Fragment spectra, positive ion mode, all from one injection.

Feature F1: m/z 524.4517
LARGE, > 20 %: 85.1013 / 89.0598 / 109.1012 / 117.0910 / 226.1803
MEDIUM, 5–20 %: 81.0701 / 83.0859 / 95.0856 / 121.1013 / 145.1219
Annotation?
The ion is C28H62NO7+. Class: Organooxygen compounds. (p = 0.99). It comes off at 703 s.
Annotated peaks: 81.0701: C6H9+; 83.0859: C6H11+; 85.1013: C6H13+; 95.0856: C7H11+; 109.1012: C8H13+; 117.0910: C6H13O2+; 145.1219: C8H17O2+; 226.1803: C13H24NO2+

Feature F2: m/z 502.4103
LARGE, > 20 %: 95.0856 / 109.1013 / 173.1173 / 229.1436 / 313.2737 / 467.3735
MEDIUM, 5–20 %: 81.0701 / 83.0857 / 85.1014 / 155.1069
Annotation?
The ion is C28H56NO6+. Class: Glycerolipids. (p = 1.00). It comes off at 705 s.
Annotated peaks: 81.0701: C6H9+; 83.0857: C6H11+; 85.1014: C6H13+; 95.0856: C7H11+; 109.1013: C8H13+; 155.1069: C9H15O2+; 173.1173: C9H17O3+; 229.1436: C12H21O4+; 313.2737: C19H37O3+; 467.3735: C28H51O5+ (H2O + NH3 lost)

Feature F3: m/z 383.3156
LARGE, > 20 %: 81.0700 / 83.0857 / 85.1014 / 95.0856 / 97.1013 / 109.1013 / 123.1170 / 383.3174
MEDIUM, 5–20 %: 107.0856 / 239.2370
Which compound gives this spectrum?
The ion is C23H43O4+. (p = 1.00). It comes off at 707 s.
Annotated peaks: 81.0700: C6H9+; 83.0857: C6H11+; 85.1014: C6H13+; 95.0856: C7H11+; 97.1013: C7H13+; 107.0856: C8H11+; 109.1013: C8H13+; 123.1170: C9H15+; 239.2370: C16H31O+; 383.3174: C23H43O4+ (precursor)

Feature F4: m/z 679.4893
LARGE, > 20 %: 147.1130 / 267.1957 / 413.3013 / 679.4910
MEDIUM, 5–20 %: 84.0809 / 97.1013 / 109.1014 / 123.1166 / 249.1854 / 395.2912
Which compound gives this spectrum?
Formula only (level 4): C38H66N2O8, [M+H]+. It comes off at 711 s.
Annotated peaks: 84.0809: C5H10N+; 97.1013: C7H13+; 109.1014: C8H13+; 123.1166: C9H15+; 147.1130: C6H15N2O2+; 249.1854: C16H25O2+; 267.1957: C16H27O3+; 395.2912: C22H39N2O4+; 413.3013: C22H41N2O5+; 679.4910: C38H67N2O8+ (precursor)

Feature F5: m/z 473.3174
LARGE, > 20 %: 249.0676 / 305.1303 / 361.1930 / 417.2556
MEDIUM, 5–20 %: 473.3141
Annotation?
Likely formula C29H45O3P ([M+H]+, ion C29H46O3P+). (p = 0.93). It comes off at 714 s.
Structure candidates for C29H45O3P [M+H]+, most likely first: CC(C)(C)c1ccc(OP(C)(=O)Oc2ccc(C(C)(C)C)cc2C(C)(C)C)c(C(C)(C)C)c1: 0.25; bis(2,4-ditert-butylphenyl) methyl phosphite, COP(Oc1ccc(C(C)(C)C)cc1C(C)(C)C)Oc1ccc(C(C)(C)C)cc1C(C)(C)C: 0.14; Cc1cc(C(C)(C)C)c(OP(O)Oc2ccc(C(C)(C)C)cc2C(C)(C)C)c(C(C)(C)C)c1: 0.11; other: 0.50
Annotated peaks: 249.0676: C13H14O3P+; 305.1303: C17H22O3P+; 361.1930: C21H30O3P+; 417.2556: C25H38O3P+ (C4H8 lost); 473.3141: C29H46O3P+ (precursor)

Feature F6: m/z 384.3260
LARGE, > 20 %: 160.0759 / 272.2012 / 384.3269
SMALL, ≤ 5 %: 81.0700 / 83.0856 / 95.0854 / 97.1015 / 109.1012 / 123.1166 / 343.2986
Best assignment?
The ion is C26H42NO+. (p = 0.97). It comes off at 715 s.
Annotated peaks: 81.0700: C6H9+; 83.0856: C6H11+; 109.1012: C8H13+; 123.1166: C9H15+; 160.0759: C10H10NO+; 272.2012: C18H26NO+; 384.3269: C26H42NO+ (precursor)

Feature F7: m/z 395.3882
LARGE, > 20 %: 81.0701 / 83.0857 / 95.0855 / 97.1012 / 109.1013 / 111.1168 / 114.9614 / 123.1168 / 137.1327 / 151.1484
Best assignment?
The ion is C26H51O2+. (p = 1.00). It comes off at 718 s.
Annotated peaks: 81.0701: C6H9+; 83.0857: C6H11+; 95.0855: C7H11+; 97.1012: C7H13+; 109.1013: C8H13+; 111.1168: C8H15+; 123.1168: C9H15+; 137.1327: C10H17+; 151.1484: C11H19+

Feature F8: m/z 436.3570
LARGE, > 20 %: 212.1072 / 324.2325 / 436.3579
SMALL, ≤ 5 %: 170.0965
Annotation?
The ion is C30H46NO+. (p = 1.00). It comes off at 725 s.
Annotated peaks: 170.0965: C12H12N+; 212.1072: C14H14NO+; 324.2325: C22H30NO+; 436.3579: C30H46NO+ (precursor)

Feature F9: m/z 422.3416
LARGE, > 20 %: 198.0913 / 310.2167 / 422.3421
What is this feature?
The ion is C29H44NO+. (p = 1.00). It comes off at 729 s.
Annotated peaks: 198.0913: C13H12NO+; 310.2167: C21H28NO+; 422.3421: C29H44NO+ (precursor)

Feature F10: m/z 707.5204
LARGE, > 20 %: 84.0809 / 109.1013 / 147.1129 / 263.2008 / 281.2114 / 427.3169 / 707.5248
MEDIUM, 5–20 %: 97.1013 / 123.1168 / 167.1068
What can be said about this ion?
Likely formula C40H70N2O8 ([M+H]+, ion C40H71N2O8+). (p = 0.81). It comes off at 739 s.
Annotated peaks: 84.0809: C5H10N+; 97.1013: C7H13+; 109.1013: C8H13+; 123.1168: C9H15+; 147.1129: C6H15N2O2+; 167.1068: C10H15O2+; 263.2008: C17H27O2+; 281.2114: C17H29O3+; 427.3169: C23H43N2O5+; 707.5248: C40H71N2O8+ (precursor)

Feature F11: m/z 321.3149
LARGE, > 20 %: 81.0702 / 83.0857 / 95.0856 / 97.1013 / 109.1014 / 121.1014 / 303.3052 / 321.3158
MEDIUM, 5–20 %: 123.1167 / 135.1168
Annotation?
The ion is C22H41O+. (p = 1.00). It comes off at 757 s.
Annotated peaks: 81.0702: C6H9+; 83.0857: C6H11+; 95.0856: C7H11+; 97.1013: C7H13+; 109.1014: C8H13+; 123.1167: C9H15+; 135.1168: C10H15+; 303.3052: C22H39+ (H2O lost); 321.3158: C22H41O+ (precursor)

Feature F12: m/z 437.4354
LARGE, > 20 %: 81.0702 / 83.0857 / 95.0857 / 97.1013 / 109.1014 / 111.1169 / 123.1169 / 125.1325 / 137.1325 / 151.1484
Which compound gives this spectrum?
The ion is C29H57O2+. (p = 0.96). It comes off at 770 s.
Annotated peaks: 81.0702: C6H9+; 83.0857: C6H11+; 95.0857: C7H11+; 97.1013: C7H13+; 109.1014: C8H13+; 111.1169: C8H15+; 123.1169: C9H15+; 125.1325: C9H17+; 137.1325: C10H17+; 151.1484: C11H19+

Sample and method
Source given for the study: environmental samples
Acquired on: Q Exactive
This injection: material: aerosol filter extract
Project: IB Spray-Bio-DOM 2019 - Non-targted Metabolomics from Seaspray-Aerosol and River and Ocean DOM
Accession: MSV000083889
